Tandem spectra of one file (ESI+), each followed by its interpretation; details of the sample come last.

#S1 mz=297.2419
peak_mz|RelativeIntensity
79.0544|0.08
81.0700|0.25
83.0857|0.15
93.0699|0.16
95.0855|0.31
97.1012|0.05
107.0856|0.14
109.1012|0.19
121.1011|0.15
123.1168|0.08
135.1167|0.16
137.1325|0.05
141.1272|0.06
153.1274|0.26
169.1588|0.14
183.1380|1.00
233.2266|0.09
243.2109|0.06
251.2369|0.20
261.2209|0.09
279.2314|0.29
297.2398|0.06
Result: Ion formula C18H33O3+; adduct and structure open. RT = 12.3 min.
Peak formulas, by exact mass: 297.2398 = precursor | 279.2314 = C18H31O2+ loss of H2O | 261.2209 = C18H29O+ loss of 2 H2O | 251.2369 = C17H31O+ loss of CH2O2 | 243.2109 = C18H27+ loss of 3 H2O | 233.2266 = C17H29+ loss of CH2O2 + H2O | 183.1380 = C11H19O2+ | 169.1588 = C11H21O+ | 153.1274 = C10H17O+ | 141.1272 = C9H17O+ | 137.1325 = C10H17+ | 135.1167 = C10H15+ | 123.1168 = C9H15+ | 121.1011 = C9H13+ | 109.1012 = C8H13+ | 107.0856 = C8H11+ | 97.1012 = C7H13+ | 95.0855 = C7H11+ | 93.0699 = C7H9+ | 83.0857 = C6H11+ | 81.0700 = C6H9+ | 79.0544 = C6H7+

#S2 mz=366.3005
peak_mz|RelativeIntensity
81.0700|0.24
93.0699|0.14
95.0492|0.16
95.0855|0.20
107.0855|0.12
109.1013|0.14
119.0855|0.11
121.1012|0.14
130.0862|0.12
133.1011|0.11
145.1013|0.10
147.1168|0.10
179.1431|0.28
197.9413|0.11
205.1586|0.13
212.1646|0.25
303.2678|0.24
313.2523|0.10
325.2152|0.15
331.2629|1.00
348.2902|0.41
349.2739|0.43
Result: Ion formula C22H40NO3+; adduct and structure open. RT = 12.3 min.
Peak formulas, by exact mass: 349.2739 = C22H37O3+ loss of NH3 | 348.2902 = C22H38NO2+ loss of H2O | 331.2629 = C22H35O2+ loss of H2O + NH3 | 313.2523 = C22H33O+ loss of 2 H2O + NH3 | 303.2678 = C21H35O+ loss of CH5NO2 | 212.1646 = C12H22NO2+ | 205.1586 = C14H21O+ | 179.1431 = C12H19O+ | 147.1168 = C11H15+ | 145.1013 = C11H13+ | 133.1011 = C10H13+ | 130.0862 = C6H12NO2+ | 121.1012 = C9H13+ | 119.0855 = C9H11+ | 109.1013 = C8H13+ | 107.0855 = C8H11+ | 95.0855 = C7H11+ | 95.0492 = C6H7O+ | 93.0699 = C7H9+ | 81.0700 = C6H9+

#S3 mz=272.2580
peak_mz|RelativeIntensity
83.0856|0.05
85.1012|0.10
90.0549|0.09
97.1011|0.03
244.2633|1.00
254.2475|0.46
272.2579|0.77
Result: Likely formula C16H33NO2 ([M+H]+, ion C16H34NO2+). RT = 12.3 min.
Peak formulas, by exact mass: 272.2579 = precursor | 254.2475 = C16H32NO+ loss of H2O | 244.2633 = C15H34NO+ loss of CO | 90.0549 = C3H8NO2+ | 85.1012 = C6H13+ | 83.0856 = C6H11+

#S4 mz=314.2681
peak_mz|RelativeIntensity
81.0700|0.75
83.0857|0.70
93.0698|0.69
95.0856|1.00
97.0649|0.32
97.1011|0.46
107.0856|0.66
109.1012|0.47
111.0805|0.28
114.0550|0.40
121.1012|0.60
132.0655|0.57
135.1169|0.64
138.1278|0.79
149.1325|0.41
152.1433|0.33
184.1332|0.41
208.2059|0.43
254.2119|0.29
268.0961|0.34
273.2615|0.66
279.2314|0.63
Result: Ion formula C18H36NO3+; adduct and structure open. RT = 12.3 min.
Peak formulas, by exact mass: 279.2314 = C18H31O2+ loss of H2O + NH3 | 254.2119 = C15H28NO2+ loss of C3H8O | 208.2059 = C14H26N+ | 184.1332 = C10H18NO2+ | 152.1433 = C10H18N+ | 149.1325 = C11H17+ | 138.1278 = C9H16N+ | 135.1169 = C10H15+ | 132.0655 = C5H10NO3+ | 121.1012 = C9H13+ | 114.0550 = C5H8NO2+ | 111.0805 = C7H11O+ | 109.1012 = C8H13+ | 107.0856 = C8H11+ | 97.1011 = C7H13+ | 97.0649 = C6H9O+ | 95.0856 = C7H11+ | 93.0698 = C7H9+ | 83.0857 = C6H11+ | 81.0700 = C6H9+

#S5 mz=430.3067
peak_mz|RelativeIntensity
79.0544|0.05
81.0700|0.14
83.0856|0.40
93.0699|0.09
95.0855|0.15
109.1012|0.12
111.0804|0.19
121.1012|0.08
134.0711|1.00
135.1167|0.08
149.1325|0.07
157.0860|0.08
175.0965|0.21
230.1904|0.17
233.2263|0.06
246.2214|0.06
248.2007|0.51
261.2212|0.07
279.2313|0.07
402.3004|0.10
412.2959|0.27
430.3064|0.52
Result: Ion C25H40N3O3+; neutral C25H39N3O3, RDBE 8; structure open. RT = 12.4 min.
Peak formulas, by exact mass: 430.3064 = precursor | 412.2959 = C25H38N3O2+ loss of H2O | 279.2313 = C18H31O2+ | 261.2212 = C18H29O+ | 248.2007 = C16H26NO+ | 246.2214 = C17H28N+ | 233.2263 = C17H29+ | 230.1904 = C16H24N+ | 157.0860 = C8H13O3+ | 149.1325 = C11H17+ | 135.1167 = C10H15+ | 134.0711 = C7H8N3+ | 121.1012 = C9H13+ | 111.0804 = C7H11O+ | 109.1012 = C8H13+ | 95.0855 = C7H11+ | 93.0699 = C7H9+ | 83.0856 = C6H11+ | 81.0700 = C6H9+ | 79.0544 = C6H7+
